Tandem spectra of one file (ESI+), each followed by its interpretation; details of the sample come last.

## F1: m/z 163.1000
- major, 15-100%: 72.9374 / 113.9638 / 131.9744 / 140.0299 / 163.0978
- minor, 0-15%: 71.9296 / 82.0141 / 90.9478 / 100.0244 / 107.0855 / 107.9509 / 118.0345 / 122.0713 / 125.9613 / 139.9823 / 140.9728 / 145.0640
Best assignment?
Unassigned. Elutes at 293 s.

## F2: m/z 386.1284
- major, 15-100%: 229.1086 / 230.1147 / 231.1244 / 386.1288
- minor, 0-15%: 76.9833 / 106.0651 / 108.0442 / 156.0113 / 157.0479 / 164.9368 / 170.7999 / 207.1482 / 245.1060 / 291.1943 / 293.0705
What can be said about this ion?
Likely formula C18H19N5O3S ([M+H]+, ion C18H20N5O3S+). Class: Benzene and substituted derivatives. Elutes at 308 s.
Structure candidates for C18H19N5O3S [M+H]+, most likely first: Nc1ccc(S(=O)(=O)Nc2nc3ccccc3nc2N2CCOCC2)cc1 (11%); none of these (89%)

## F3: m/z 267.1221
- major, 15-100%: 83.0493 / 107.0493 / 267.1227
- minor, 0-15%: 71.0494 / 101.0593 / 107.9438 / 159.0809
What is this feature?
The ion is C14H19O5+. Elutes at 318 s.

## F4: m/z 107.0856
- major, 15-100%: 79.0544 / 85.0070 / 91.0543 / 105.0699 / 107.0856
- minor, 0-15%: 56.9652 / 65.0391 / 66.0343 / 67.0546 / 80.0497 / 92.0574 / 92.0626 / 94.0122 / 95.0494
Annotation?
The ion is C8H11+. Elutes at 335 s.
Structure candidates for C8H12O [M+H-H2O]+, most likely first: 2,5-dimethylcyclohexa-2,4-dien-1-ol, CC1=CC=C(C)C(O)C1 (7%); 1,5-dimethylcyclohexa-2,4-dien-1-ol, CC1=CC=CC(C)(O)C1 (6%); 1,4-dimethylcyclohexa-2,4-dien-1-ol, CC1=CCC(C)(O)C=C1 (5%); none of these (82%)

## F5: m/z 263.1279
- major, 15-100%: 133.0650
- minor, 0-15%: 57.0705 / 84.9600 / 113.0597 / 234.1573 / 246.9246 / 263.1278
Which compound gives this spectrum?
The ion is C15H19O4+. Class: Benzene and substituted derivatives. Elutes at 354 s.

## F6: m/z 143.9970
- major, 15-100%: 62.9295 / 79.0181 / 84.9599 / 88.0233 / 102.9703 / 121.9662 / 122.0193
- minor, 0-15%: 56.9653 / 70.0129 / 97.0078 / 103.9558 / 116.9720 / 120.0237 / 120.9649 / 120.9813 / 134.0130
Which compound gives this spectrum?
Unknown. Elutes at 356 s.

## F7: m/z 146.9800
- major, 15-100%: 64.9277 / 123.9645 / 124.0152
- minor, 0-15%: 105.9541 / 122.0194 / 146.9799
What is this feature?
Unassigned. Elutes at 357 s.

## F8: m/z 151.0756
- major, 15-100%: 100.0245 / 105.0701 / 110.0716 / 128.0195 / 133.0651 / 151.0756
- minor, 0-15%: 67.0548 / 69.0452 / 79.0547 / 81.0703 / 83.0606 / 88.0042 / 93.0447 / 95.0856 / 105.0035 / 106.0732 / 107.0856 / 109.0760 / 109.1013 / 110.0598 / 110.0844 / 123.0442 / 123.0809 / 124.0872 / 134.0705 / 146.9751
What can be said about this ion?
Likely formula C9H10O2 ([M+H]+, ion C9H11O2+). Elutes at 367 s.
Structure candidates for C9H10O2 [M+H]+, most likely first: Hydrocinnamic acid, O=C(O)CCc1ccccc1 (21%); 3-methyl-4,5-dihydro-3H-2-benzofuran-1-one, CC1OC(=O)C2=C1CCC=C2 (4%); CC(=O)c1cc(C)ccc1O (3%); none of these (72%)

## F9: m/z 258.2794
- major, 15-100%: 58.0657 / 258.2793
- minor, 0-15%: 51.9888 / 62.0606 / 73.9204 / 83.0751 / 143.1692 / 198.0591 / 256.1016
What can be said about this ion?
The ion is C16H36NO+. Elutes at 367 s.

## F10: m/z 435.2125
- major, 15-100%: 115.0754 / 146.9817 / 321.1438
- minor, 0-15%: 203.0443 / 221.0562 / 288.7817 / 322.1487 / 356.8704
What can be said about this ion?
Likely formula C18H37O8P ([M+Na]+, ion C18H37NaO8P+). Class: Organic phosphoric acids and derivatives. Elutes at 372 s.
Structure candidates for C18H37O8P [M+Na]+, most likely first: bis(2-butoxyethyl) 2-(4-oxobutoxy)ethyl phosphate, CCCCOCCOP(=O)(OCCOCCCC)OCCOCCCC=O (11%); CCCCOCCOP(=O)(OCCOCCCC)OCCOC(=O)CCC (in silico) (8%); CCCCOCCOP(=O)(OCCOCCCC)OCCOC(=O)C(C)C (in silico) (3%); none of these (78%)

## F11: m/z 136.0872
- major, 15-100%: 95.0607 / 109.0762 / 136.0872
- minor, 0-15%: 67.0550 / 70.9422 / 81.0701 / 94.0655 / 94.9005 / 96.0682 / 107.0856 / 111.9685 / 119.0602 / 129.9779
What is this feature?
The ion is C7H10N3+. Elutes at 377 s.

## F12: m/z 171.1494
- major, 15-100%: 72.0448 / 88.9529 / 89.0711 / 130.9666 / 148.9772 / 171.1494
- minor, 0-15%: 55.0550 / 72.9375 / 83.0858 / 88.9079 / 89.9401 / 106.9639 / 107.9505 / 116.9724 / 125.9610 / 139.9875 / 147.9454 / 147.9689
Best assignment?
The ion is C9H19N2O+. Elutes at 379 s.
Structure candidates for C9H18N2O [M+H]+, most likely first: 3-Cyclohexyl-1,1-dimethylurea, CN(C)C(=O)NC1CCCCC1 (37%); none of these (63%)

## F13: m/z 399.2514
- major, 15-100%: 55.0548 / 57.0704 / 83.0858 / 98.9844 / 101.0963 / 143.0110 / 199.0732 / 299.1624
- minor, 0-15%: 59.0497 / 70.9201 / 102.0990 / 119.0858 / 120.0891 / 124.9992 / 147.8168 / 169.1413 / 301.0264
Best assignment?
[M+H]+ of C18H39O7P: Tri(butoxyethyl)phosphate, CCCCOCCOP(=O)(OCCOCCCC)OCCOCCCC. Class: Organic phosphoric acids and derivatives. Elutes at 392 s.
Structure candidates for C18H39O7P [M+H]+, most likely first: Tri(butoxyethyl)phosphate, CCCCOCCOP(=O)(OCCOCCCC)OCCOCCCC (97%); none of these (3%)

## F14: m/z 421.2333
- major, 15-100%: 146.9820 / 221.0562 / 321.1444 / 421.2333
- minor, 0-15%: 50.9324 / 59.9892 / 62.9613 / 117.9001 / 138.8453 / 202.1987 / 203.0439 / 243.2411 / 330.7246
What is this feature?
Likely formula C18H39O7P ([M+Na]+, ion C18H39NaO7P+). Class: Organic phosphoric acids and derivatives. Elutes at 392 s.
Structure candidates for C18H39O7P [M+Na]+, most likely first: Tri(butoxyethyl)phosphate, CCCCOCCOP(=O)(OCCOCCCC)OCCOCCCC (17%); none of these (83%)

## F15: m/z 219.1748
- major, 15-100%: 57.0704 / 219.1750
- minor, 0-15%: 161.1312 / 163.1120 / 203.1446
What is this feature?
Likely formula C15H22O ([M+H]+, ion C15H23O+). Elutes at 393 s.
Structure candidates, most likely first: 3,5-Di-tert-butylbenzaldehyde, CC(C)(C)c1cc(C=O)cc(C(C)(C)C)c1 as [M+H]+ (35%); 3,5-Di-tert-butyl-4-hydroxybenzyl alcohol, CC(C)(C)c1cc(CO)cc(C(C)(C)C)c1O as [M+H-H2O]+ (8%); none of these (57%)

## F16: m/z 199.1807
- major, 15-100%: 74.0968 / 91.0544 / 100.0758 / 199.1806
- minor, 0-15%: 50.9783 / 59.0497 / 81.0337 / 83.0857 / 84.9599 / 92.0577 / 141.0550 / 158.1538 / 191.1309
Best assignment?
Likely formula C11H22N2O ([M+H]+, ion C11H23N2O+). Class: Organic carbonic acids and derivatives. Elutes at 399 s.
Structure candidates for C11H22N2O [M+H]+, most likely first: 3-cyclohexyl-1,1-diethylurea, CCN(CC)C(=O)NC1CCCCC1 (10%); none of these (90%)

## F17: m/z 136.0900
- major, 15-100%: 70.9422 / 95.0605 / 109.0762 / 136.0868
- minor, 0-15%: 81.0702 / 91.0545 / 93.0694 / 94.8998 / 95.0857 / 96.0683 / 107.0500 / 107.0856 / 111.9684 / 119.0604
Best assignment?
The ion is C7H10N3+. Elutes at 407 s.

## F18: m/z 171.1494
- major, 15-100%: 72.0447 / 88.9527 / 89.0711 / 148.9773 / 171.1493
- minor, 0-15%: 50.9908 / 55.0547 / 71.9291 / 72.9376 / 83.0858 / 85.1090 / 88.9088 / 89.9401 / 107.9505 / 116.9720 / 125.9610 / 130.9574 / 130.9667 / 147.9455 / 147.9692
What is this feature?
The ion is C9H19N2O+. Elutes at 409 s.
Structure candidates for C9H18N2O [M+H]+, most likely first: 3-Cyclohexyl-1,1-dimethylurea, CN(C)C(=O)NC1CCCCC1 (37%); none of these (63%)

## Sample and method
Instrument: Q Exactive
Run type: blank
Project: SEED - Saliva Dataset
Tags: saliva, human, SEED
